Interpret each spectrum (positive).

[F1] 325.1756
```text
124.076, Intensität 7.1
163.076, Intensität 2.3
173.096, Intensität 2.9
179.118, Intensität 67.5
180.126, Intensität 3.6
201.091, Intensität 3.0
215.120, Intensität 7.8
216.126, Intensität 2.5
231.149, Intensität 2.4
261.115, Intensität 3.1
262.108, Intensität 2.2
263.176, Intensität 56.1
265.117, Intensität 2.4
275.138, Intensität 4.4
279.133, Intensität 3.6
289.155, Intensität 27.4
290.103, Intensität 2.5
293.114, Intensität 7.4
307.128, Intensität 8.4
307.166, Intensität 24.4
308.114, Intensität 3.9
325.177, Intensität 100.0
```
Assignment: The ion is C16H25N2O5+. Eluted at 213 s.
Peak formulas, by exact mass: 325.177 = precursor | 307.166 = C16H23N2O4+ (loss of H2O) | 289.155 = C16H21N2O3+ (loss of 2 H2O) | 275.138 = C15H19N2O3+ (loss of CH6O2) | 263.176 = C15H23N2O2+ (loss of CH2O3) | 201.091 = C13H13O2+ (loss of C3H12N2O3) | 179.118 = C10H15N2O+ (loss of C6H10O4) | 173.096 = C12H13O+ (loss of C4H12N2O4) | 124.076 = C7H10NO+

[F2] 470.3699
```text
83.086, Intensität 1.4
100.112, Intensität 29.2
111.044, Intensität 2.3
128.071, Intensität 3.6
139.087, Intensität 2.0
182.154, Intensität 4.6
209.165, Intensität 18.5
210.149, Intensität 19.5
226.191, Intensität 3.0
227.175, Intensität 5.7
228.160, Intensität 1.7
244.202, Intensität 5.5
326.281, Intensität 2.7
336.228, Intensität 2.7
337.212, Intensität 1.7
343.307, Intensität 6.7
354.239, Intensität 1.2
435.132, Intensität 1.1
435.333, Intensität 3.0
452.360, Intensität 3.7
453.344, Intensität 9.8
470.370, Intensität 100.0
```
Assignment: Likely formula C24H47N5O4 ([M+H]+, ion C24H48N5O4+). Eluted at 214 s.
Peak formulas, by exact mass: 470.370 = precursor | 453.344 = C24H45N4O4+ (loss of NH3) | 452.360 = C24H46N5O3+ (loss of H2O) | 435.333 = C24H43N4O3+ (loss of H2O + NH3) | 354.239 = C18H32N3O4+ (loss of C6H16N2) | 343.307 = C18H39N4O2+ (loss of C6H9NO2) | 326.281 = C18H36N3O2+ (loss of C6H12N2O2) | 244.202 = C12H26N3O2+ | 228.160 = C12H22NO3+ | 227.175 = C12H23N2O2+ | 226.191 = C12H24N3O+ | 210.149 = C12H20NO2+ | 209.165 = C12H21N2O+ | 182.154 = C11H20NO+ | 139.087 = C7H11N2O+ | 128.071 = C6H10NO2+ | 111.044 = C6H7O2+ | 100.112 = C6H14N+ | 83.086 = C6H11+

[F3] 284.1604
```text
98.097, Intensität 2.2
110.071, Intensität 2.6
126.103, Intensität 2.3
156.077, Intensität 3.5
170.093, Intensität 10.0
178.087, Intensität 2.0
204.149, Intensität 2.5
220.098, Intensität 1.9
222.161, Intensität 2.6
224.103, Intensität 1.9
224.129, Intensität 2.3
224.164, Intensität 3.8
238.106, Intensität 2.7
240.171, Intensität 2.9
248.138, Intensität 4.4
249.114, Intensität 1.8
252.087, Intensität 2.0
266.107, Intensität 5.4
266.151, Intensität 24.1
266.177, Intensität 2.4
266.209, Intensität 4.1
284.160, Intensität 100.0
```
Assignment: Tentative composition C13H22N3O4+. Eluted at 216 s.
Peak formulas, by exact mass: 284.160 = precursor | 266.151 = C13H20N3O3+ (loss of H2O) | 240.171 = C12H22N3O2+ (loss of CO2) | 224.129 = C12H18NO3+ (loss of CH4N2O) | 224.103 = C10H14N3O3+ (loss of C3H8O) | 222.161 = C12H20N3O+ (loss of CH2O3) | 220.098 = C12H14NO3+ (loss of CH8N2O) | 204.149 = C12H18N3+ (loss of CH4O4) | 178.087 = C10H12NO2+ (loss of C3H10N2O2) | 170.093 = C7H12N3O2+ (loss of C6H10O2) | 156.077 = C6H10N3O2+ (loss of C7H12O2) | 126.103 = C6H12N3+ (loss of C7H10O4) | 110.071 = C5H8N3+ (loss of C8H14O4) | 98.097 = C6H12N+ (loss of C7H10N2O4)

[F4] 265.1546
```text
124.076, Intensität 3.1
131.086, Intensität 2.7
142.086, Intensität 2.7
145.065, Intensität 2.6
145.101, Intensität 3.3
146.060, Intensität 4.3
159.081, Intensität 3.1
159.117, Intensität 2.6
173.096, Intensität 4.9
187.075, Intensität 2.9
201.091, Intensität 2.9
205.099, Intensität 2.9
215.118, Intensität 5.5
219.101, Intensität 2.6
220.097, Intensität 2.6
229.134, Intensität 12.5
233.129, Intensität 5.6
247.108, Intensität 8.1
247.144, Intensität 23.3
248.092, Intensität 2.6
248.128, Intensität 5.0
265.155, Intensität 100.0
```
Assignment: The ion is C14H21N2O3+. Eluted at 218 s.
Peak formulas, by exact mass: 265.155 = precursor | 248.128 = C14H18NO3+ (loss of NH3) | 247.144 = C14H19N2O2+ (loss of H2O) | 233.129 = C13H17N2O2+ (loss of CH4O) | 229.134 = C14H17N2O+ (loss of 2 H2O) | 220.097 = C12H14NO3+ (loss of C2H7N) | 219.101 = C13H15O3+ (loss of CH6N2) | 215.118 = C13H15N2O+ (loss of CH6O2) | 201.091 = C13H13O2+ (loss of CH8N2O) | 187.075 = C12H11O2+ (loss of C2H10N2O) | 173.096 = C12H13O+ (loss of C2H8N2O2) | 159.117 = C12H15+ (loss of C2H6N2O3) | 159.081 = C11H11O+ (loss of C3H10N2O2) | 146.060 = C9H8NO+ (loss of C5H13NO2) | 145.101 = C11H13+ (loss of C3H8N2O3) | 145.065 = C10H9O+ (loss of C4H12N2O2) | 142.086 = C7H12NO2+ (loss of C7H9NO) | 131.086 = C10H11+ (loss of C4H10N2O3) | 124.076 = C7H10NO+ (loss of C7H11NO2)

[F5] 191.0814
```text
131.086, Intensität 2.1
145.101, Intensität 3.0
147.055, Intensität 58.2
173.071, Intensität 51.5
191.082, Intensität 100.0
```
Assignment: Likely formula C10H10N2O2 ([M+H]+, ion C10H11N2O2+). Eluted at 219 s.
Peak formulas, by exact mass: 191.082 = precursor | 173.071 = C10H9N2O+ (loss of H2O) | 147.055 = C8H7N2O+ (loss of C2H4O)
Candidates for C10H10N2O2 [M+H]+, with the chance of each: 3-(2-Hydroxyethyl)quinazolin-4(3H)-one, O=c1c2ccccc2ncn1CCO: 10% | 2-[(1S)-1-hydroxyethyl]-1H-quinazolin-4-one, CC(O)c1nc(O)c2ccccc2n1: 5% | none of these: 85%

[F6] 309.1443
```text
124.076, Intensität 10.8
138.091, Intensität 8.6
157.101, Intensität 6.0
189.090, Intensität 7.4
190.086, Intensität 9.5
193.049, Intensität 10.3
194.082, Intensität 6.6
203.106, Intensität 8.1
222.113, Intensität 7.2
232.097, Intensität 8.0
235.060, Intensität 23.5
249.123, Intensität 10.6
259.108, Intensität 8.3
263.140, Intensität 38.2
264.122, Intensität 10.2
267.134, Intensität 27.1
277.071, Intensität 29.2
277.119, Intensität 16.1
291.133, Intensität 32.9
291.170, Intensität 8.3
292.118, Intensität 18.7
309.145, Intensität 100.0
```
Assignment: The ion is C15H21N2O5+. Eluted at 219 s.
Peak formulas, by exact mass: 309.145 = precursor | 292.118 = C15H18NO5+ (loss of NH3) | 291.133 = C15H19N2O4+ (loss of H2O) | 277.119 = C14H17N2O4+ (loss of CH4O) | 267.134 = C13H19N2O4+ (loss of C2H2O) | 264.122 = C14H18NO4+ (loss of CH3NO) | 263.140 = C14H19N2O3+ (loss of CH2O2) | 259.108 = C14H15N2O3+ (loss of CH6O2) | 249.123 = C13H17N2O3+ (loss of C2H4O2) | 235.060 = C12H11O5+ (loss of C3H10N2) | 232.097 = C13H14NO3+ (loss of C2H7NO2) | 222.113 = C12H16NO3+ (loss of C3H5NO2) | 194.082 = C10H12NO3+ (loss of C5H9NO2) | 193.049 = C10H9O4+ (loss of C5H12N2O) | 190.086 = C11H12NO2+ (loss of C4H9NO3) | 157.101 = C12H13+ (loss of C3H8N2O5) | 138.091 = C8H12NO+ (loss of C7H9NO4) | 124.076 = C7H10NO+ (loss of C8H11NO4)

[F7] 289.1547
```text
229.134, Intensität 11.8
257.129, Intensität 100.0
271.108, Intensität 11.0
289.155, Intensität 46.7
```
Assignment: The ion is C16H21N2O3+. Eluted at 225 s.
Peak formulas, by exact mass: 289.155 = precursor | 257.129 = C15H17N2O2+ (loss of CH4O) | 229.134 = C14H17N2O+ (loss of C2H4O2)

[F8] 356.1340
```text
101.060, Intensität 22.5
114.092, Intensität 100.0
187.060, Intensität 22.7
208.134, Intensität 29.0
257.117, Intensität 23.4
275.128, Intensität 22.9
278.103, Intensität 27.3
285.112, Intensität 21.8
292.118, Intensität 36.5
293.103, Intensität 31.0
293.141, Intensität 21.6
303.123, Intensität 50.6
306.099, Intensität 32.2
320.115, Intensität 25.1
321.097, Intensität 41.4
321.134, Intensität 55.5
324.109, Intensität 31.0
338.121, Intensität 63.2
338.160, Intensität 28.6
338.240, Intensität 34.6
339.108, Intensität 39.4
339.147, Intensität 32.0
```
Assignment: The ion is C16H22NO8+. Eluted at 226 s.
Peak formulas, by exact mass: 339.108 = C16H19O8+ (loss of NH3) | 324.109 = C15H18NO7+ (loss of CH4O) | 321.097 = C16H17O7+ (loss of H2O + NH3) | 293.103 = C15H17O6+ (loss of CH5NO2) | 292.118 = C15H18NO5+ (loss of CH2O2 + H2O) | 278.103 = C14H16NO5+ (loss of C2H6O3) | 208.134 = C12H18NO2+ (loss of C4H4O6) | 187.060 = C8H11O5+ (loss of C8H11NO3) | 101.060 = C5H9O2+

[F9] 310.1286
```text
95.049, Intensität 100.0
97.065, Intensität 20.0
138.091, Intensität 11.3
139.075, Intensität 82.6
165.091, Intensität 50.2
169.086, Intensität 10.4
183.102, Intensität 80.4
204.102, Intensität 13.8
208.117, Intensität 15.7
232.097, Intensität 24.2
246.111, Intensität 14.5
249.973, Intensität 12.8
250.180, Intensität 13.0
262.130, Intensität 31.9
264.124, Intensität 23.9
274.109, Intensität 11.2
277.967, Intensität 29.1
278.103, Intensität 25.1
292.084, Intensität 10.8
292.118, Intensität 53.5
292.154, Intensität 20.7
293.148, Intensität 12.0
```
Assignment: The ion is C15H20NO6+. Eluted at 226 s.
Peak formulas, by exact mass: 292.118 = C15H18NO5+ (loss of H2O) | 278.103 = C14H16NO5+ (loss of CH4O) | 264.124 = C14H18NO4+ (loss of CH2O2) | 232.097 = C13H14NO3+ (loss of C2H6O3) | 204.102 = C12H14NO2+ (loss of C3H6O4) | 183.102 = C10H15O3+ (loss of C5H5NO3) | 169.086 = C9H13O3+ (loss of C6H7NO3) | 165.091 = C10H13O2+ (loss of C5H7NO4) | 139.075 = C8H11O2+ (loss of C7H9NO4) | 138.091 = C8H12NO+ (loss of C7H8O5) | 97.065 = C6H9O+ | 95.049 = C6H7O+

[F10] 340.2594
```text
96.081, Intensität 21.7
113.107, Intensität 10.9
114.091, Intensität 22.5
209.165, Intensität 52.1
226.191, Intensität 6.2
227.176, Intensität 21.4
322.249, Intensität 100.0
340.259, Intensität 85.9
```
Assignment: The ion is C18H34N3O3+. Likely class: Lactams. Eluted at 228 s.
Peak formulas, by exact mass: 340.259 = precursor | 322.249 = C18H32N3O2+ (loss of H2O) | 227.176 = C12H23N2O2+ (loss of C6H11NO) | 226.191 = C12H24N3O+ (loss of C6H10O2) | 209.165 = C12H21N2O+ (loss of C6H13NO2) | 114.091 = C6H12NO+ | 113.107 = C6H13N2+ | 96.081 = C6H10N+

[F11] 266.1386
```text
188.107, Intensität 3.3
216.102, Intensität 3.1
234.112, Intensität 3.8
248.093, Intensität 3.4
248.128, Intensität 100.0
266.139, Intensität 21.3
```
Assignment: The ion is C14H20NO4+. Eluted at 228 s.
Peak formulas, by exact mass: 266.139 = precursor | 248.128 = C14H18NO3+ (loss of H2O)

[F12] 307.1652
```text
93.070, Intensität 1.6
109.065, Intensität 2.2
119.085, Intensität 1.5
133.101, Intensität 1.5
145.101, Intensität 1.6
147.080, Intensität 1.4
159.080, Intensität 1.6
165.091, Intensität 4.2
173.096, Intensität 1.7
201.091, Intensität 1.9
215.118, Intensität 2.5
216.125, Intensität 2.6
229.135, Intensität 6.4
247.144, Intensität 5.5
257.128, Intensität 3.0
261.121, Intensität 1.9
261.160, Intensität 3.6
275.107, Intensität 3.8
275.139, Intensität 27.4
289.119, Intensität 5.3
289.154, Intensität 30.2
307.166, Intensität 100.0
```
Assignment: Likely formula C16H22N2O4 ([M+H]+, ion C16H23N2O4+). Eluted at 229 s.
Peak formulas, by exact mass: 307.166 = precursor | 289.154 = C16H21N2O3+ (loss of H2O) | 275.139 = C15H19N2O3+ (loss of CH4O) | 261.160 = C15H21N2O2+ (loss of CH2O2) | 257.128 = C15H17N2O2+ (loss of CH6O2) | 247.144 = C14H19N2O2+ (loss of C2H4O2) | 215.118 = C13H15N2O+ (loss of C3H8O3) | 201.091 = C13H13O2+ (loss of C3H10N2O2) | 173.096 = C12H13O+ (loss of C4H10N2O3) | 165.091 = C10H13O2+ (loss of C6H10N2O2) | 159.080 = C11H11O+ (loss of C5H12N2O3) | 147.080 = C10H11O+ (loss of C6H12N2O3) | 145.101 = C11H13+ (loss of C5H10N2O4) | 133.101 = C10H13+ (loss of C6H10N2O4) | 119.085 = C9H11+ (loss of C7H12N2O4) | 109.065 = C7H9O+ (loss of C9H14N2O3) | 93.070 = C7H9+

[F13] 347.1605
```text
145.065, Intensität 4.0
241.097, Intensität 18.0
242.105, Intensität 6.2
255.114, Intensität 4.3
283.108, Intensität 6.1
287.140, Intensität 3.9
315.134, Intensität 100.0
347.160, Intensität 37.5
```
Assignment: The ion is C18H23N2O5+. Eluted at 229 s.
Peak formulas, by exact mass: 347.160 = precursor | 315.134 = C17H19N2O4+ (loss of CH4O) | 283.108 = C16H15N2O3+ (loss of C2H8O2) | 241.097 = C14H13N2O2+ (loss of C4H10O3)

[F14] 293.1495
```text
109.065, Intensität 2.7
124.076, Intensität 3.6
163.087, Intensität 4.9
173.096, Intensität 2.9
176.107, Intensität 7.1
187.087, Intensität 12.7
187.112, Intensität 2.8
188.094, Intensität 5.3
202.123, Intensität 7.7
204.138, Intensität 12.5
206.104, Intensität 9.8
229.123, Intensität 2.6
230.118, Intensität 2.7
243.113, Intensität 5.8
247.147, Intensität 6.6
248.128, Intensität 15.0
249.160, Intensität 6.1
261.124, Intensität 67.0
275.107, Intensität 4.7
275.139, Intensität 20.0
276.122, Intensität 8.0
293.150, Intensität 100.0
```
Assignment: The ion is C15H21N2O4+. Eluted at 230 s.
Peak formulas, by exact mass: 293.150 = precursor | 276.122 = C15H18NO4+ (loss of NH3) | 275.139 = C15H19N2O3+ (loss of H2O) | 261.124 = C14H17N2O3+ (loss of CH4O) | 249.160 = C14H21N2O2+ (loss of CO2) | 248.128 = C14H18NO3+ (loss of CH3NO) | 243.113 = C14H15N2O2+ (loss of CH6O2) | 204.138 = C13H18NO+ (loss of C2H3NO3) | 202.123 = C13H16NO+ (loss of C2H5NO3) | 187.112 = C13H15O+ (loss of C2H6N2O3) | 187.087 = C11H11N2O+ (loss of C4H10O3) | 176.107 = C11H14NO+ (loss of C4H7NO3) | 173.096 = C12H13O+ (loss of C3H8N2O3) | 163.087 = C9H11N2O+ (loss of C6H10O3) | 124.076 = C7H10NO+ (loss of C8H11NO3) | 109.065 = C7H9O+ (loss of C8H12N2O3)

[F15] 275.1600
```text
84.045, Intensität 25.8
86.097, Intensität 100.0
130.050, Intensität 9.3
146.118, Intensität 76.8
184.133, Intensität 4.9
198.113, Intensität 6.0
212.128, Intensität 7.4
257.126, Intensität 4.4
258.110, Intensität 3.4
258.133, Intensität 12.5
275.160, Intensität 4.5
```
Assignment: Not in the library, but it fragments like gamma-Glutamylleucine (CC(C)CC(NC(=O)CCC(N)C(=O)O)C(=O)O) offset by +14.0157 = +CH2. Likely C12H22N2O5, observed as [M+H]+. Probably one more CH2 (methylated form or homolog); the site is not known. Eluted at 230 s.
Peak formulas, by exact mass: 275.160 = precursor | 212.128 = C11H18NO3+ (loss of CH5NO2) | 198.113 = C10H16NO3+ (loss of C2H7NO2) | 184.133 = C10H18NO2+ (loss of C2H5NO3) | 146.118 = C7H16NO2+ (loss of C5H7NO3) | 130.050 = C5H8NO3+ (loss of C7H15NO2) | 86.097 = C5H12N+ (loss of C7H11NO5) | 84.045 = C4H6NO+ (loss of C8H17NO4)

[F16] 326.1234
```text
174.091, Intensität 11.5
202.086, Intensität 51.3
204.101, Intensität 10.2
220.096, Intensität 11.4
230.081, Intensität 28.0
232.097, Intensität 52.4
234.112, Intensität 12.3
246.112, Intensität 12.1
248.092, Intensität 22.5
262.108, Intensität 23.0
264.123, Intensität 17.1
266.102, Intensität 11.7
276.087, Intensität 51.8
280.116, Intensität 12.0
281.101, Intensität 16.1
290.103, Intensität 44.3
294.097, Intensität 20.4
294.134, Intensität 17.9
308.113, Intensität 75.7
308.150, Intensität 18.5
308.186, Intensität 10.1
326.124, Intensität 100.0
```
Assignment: The ion is C15H20NO7+. Eluted at 231 s.
Peak formulas, by exact mass: 326.124 = precursor | 308.113 = C15H18NO6+ (loss of H2O) | 294.097 = C14H16NO6+ (loss of CH4O) | 290.103 = C15H16NO5+ (loss of 2 H2O) | 276.087 = C14H14NO5+ (loss of CH6O2) | 266.102 = C13H16NO5+ (loss of C2H4O2) | 264.123 = C14H18NO4+ (loss of CH2O3) | 262.108 = C14H16NO4+ (loss of CH2O2 + H2O) | 248.092 = C13H14NO4+ (loss of C2H6O3) | 246.112 = C14H16NO3+ (loss of CH4O4) | 234.112 = C13H16NO3+ (loss of C2H4O4) | 232.097 = C13H14NO3+ (loss of C2H6O4) | 230.081 = C13H12NO3+ (loss of C2H8O4) | 204.101 = C12H14NO2+ (loss of C3H6O5) | 202.086 = C12H12NO2+ (loss of C3H8O5) | 174.091 = C11H12NO+ (loss of C4H8O6)

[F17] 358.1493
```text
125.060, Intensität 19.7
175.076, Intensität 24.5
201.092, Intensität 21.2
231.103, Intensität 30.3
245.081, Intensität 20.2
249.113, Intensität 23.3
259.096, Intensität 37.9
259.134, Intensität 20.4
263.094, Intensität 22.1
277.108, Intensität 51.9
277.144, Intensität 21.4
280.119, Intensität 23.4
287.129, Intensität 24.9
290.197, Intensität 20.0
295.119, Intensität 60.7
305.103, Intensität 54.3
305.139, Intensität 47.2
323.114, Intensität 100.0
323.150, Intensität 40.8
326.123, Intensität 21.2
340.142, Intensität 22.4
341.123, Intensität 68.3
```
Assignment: The ion is C16H24NO8+. Eluted at 232 s.
Peak formulas, by exact mass: 341.123 = C16H21O8+ (loss of NH3) | 326.123 = C15H20NO7+ (loss of CH4O) | 323.114 = C16H19O7+ (loss of H2O + NH3) | 280.119 = C14H18NO5+ (loss of C2H6O3) | 277.108 = C15H17O5+ (loss of CH7NO3) | 259.096 = C15H15O4+ (loss of CH9NO4) | 249.113 = C14H17O4+ (loss of C2H7NO4) | 245.081 = C14H13O4+ (loss of C2H11NO4) | 201.092 = C13H13O2+ (loss of C3H11NO6) | 175.076 = C11H11O2+ (loss of C5H13NO6) | 125.060 = C7H9O2+

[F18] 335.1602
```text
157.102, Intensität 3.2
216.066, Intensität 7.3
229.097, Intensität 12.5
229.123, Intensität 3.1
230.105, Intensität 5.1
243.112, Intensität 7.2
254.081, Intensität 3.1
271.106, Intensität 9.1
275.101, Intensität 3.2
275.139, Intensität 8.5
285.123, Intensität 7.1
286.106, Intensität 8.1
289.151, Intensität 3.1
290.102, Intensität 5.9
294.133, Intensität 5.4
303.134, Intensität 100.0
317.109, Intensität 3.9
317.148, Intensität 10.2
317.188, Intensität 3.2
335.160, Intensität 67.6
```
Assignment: The ion is C17H23N2O5+. Eluted at 234 s.
Peak formulas, by exact mass: 335.160 = precursor | 303.134 = C16H19N2O4+ (loss of CH4O) | 294.133 = C15H20NO5+ (loss of C2H3N) | 290.102 = C15H16NO5+ (loss of C2H7N) | 285.123 = C16H17N2O3+ (loss of CH6O2) | 275.139 = C15H19N2O3+ (loss of C2H4O2) | 243.112 = C14H15N2O2+ (loss of C3H8O3) | 229.097 = C13H13N2O2+ (loss of C4H10O3) | 216.066 = C12H10NO3+ (loss of C5H13NO2)

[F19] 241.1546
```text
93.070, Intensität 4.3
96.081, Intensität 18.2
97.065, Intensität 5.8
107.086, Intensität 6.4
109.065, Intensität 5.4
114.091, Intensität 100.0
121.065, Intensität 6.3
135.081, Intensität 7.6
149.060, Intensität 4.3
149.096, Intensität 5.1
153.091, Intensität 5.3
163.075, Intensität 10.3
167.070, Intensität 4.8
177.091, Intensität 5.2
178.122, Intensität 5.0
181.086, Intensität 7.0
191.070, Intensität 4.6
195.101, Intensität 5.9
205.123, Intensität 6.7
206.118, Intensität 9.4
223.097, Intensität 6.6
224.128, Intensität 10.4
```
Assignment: The ion is C12H21N2O3+. Eluted at 235 s.
Peak formulas, by exact mass: 224.128 = C12H18NO3+ (loss of NH3) | 206.118 = C12H16NO2+ (loss of H2O + NH3) | 195.101 = C11H15O3+ (loss of CH6N2) | 181.086 = C10H13O3+ (loss of C2H8N2) | 178.122 = C11H16NO+ (loss of CH5NO2) | 177.091 = C11H13O2+ (loss of CH8N2O) | 167.070 = C9H11O3+ (loss of C3H10N2) | 163.075 = C10H11O2+ (loss of C2H10N2O) | 153.091 = C9H13O2+ (loss of C3H8N2O) | 149.096 = C10H13O+ (loss of C2H8N2O2) | 149.060 = C9H9O2+ (loss of C3H12N2O) | 135.081 = C9H11O+ (loss of C3H10N2O2) | 121.065 = C8H9O+ (loss of C4H12N2O2) | 114.091 = C6H12NO+ (loss of C6H9NO2) | 109.065 = C7H9O+ (loss of C5H12N2O2) | 107.086 = C8H11+ (loss of C4H10N2O3) | 97.065 = C6H9O+ (loss of C6H12N2O2) | 96.081 = C6H10N+ (loss of C6H11NO3) | 93.070 = C7H9+ (loss of C5H12N2O3)

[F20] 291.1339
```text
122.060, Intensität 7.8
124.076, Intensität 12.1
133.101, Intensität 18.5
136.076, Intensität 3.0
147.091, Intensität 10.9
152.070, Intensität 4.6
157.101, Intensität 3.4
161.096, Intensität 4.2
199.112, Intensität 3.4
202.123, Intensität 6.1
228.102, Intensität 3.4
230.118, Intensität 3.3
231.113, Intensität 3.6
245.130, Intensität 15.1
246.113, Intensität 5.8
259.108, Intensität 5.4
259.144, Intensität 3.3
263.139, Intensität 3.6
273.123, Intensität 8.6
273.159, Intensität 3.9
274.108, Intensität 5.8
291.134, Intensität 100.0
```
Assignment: The ion is C15H19N2O4+. Eluted at 235 s.
Peak formulas, by exact mass: 291.134 = precursor | 274.108 = C15H16NO4+ (loss of NH3) | 273.123 = C15H17N2O3+ (loss of H2O) | 263.139 = C14H19N2O3+ (loss of CO) | 259.108 = C14H15N2O3+ (loss of CH4O) | 246.113 = C14H16NO3+ (loss of CH3NO) | 231.113 = C13H15N2O2+ (loss of C2H4O2) | 230.118 = C14H16NO2+ (loss of CH3NO2) | 228.102 = C14H14NO2+ (loss of CH5NO2) | 202.123 = C13H16NO+ (loss of C2H3NO3) | 199.112 = C14H15O+ (loss of CH4N2O3) | 161.096 = C11H13O+ (loss of C4H6N2O3) | 157.101 = C12H13+ (loss of C3H6N2O4) | 152.070 = C8H10NO2+ (loss of C7H9NO2) | 147.091 = C9H11N2+ (loss of C6H8O4) | 136.076 = C8H10NO+ (loss of C7H9NO3) | 133.101 = C10H13+ (loss of C5H6N2O4) | 124.076 = C7H10NO+ (loss of C8H9NO3) | 122.060 = C7H8NO+ (loss of C8H11NO3)

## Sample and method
Source given for the study: environmental samples
Mass spectrometer: Q Exactive
This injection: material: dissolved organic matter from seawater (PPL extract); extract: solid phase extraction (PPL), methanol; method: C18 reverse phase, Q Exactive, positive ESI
Project: Lab ETNP 2017 and 2018
